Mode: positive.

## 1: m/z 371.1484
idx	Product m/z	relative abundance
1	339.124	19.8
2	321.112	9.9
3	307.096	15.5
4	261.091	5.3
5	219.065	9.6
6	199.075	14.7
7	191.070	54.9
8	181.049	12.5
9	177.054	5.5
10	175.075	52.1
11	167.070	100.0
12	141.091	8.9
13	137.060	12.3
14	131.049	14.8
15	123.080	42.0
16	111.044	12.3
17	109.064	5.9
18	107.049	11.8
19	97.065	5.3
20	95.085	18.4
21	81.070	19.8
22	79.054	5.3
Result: Best ion formula, uncertain: C21H23O6+. RT 212 s.
Fragment ions: 79.054 C6H7+ | 81.070 C6H9+ | 95.085 C7H11+ | 97.065 C6H9O+ | 107.049 C7H7O+ | 109.064 C7H9O+ | 111.044 C6H7O2+ | 131.049 C9H7O+ | 137.060 C8H9O2+ | 141.091 C8H13O2+ | 167.070 C9H11O3+ | 175.075 C11H11O2+ | 177.054 C10H9O3+ | 181.049 C9H9O4+ | 191.070 C11H11O3+ | 199.075 C13H11O2+ | 219.065 C12H11O4+ | 261.091 C18H13O2+ | 307.096 C19H15O4+ (C2H8O2 lost) | 321.112 C20H17O4+ (CH6O2 lost)

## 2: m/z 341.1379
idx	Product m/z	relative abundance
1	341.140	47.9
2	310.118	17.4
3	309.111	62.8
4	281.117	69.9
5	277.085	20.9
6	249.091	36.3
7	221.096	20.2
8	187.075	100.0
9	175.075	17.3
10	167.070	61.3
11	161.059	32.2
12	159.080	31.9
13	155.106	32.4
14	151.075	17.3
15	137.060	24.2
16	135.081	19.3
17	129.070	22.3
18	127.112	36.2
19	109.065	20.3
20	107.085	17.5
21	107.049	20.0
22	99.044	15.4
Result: Ion formula C20H21O5+; adduct and structure open. RT 213 s.
Fragment ions: 99.044 C5H7O2+ | 107.049 C7H7O+ | 107.085 C8H11+ | 109.065 C7H9O+ | 127.112 C8H15O+ | 129.070 C10H9+ | 137.060 C8H9O2+ | 151.075 C9H11O2+ | 155.106 C9H15O2+ | 159.080 C11H11O+ | 161.059 C10H9O2+ | 167.070 C9H11O3+ | 175.075 C11H11O2+ | 187.075 C12H11O2+ | 221.096 C16H13O+ | 249.091 C17H13O2+ (C3H8O3 lost) | 277.085 C18H13O3+ (C2H8O2 lost) | 281.117 C18H17O3+ (C2H4O2 lost) | 309.111 C19H17O4+ (CH4O lost) | 341.140 C20H21O5+ precursor

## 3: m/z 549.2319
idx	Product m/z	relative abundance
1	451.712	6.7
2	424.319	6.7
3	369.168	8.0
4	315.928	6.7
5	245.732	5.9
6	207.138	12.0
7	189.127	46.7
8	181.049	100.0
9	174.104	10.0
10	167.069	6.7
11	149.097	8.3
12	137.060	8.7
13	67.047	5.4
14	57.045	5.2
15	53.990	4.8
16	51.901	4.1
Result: Ion formula C28H37O11+; adduct and structure open. RT 212 s.
Fragment ions: 137.060 C8H9O2+ | 149.097 C10H13O+ | 181.049 C9H9O4+ | 189.127 C13H17O+ | 207.138 C13H19O2+ | 369.168 C22H25O5+
Chance of each structure for C28H36O11 [M+H]+: 0.35 CC1=CC(=O)CC(C)(C)C1(O)C=CC(C)OC1OC(COC(=O)C=Cc2ccc(O)c(O)c2)C(O)C(O)C1O | 0.65 none of these

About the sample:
Organism or sample type: Homo sapiens
Mass spectrometer: Q Exactive
Sample metadata: method: C18 reverse phase, positive mode, Q Exactive; treatment: sleep restriction/sleep loss; material: stool; time: visit 1; extract: ethanol-water (9:1)
Project: ONR Primary - Stool
Repository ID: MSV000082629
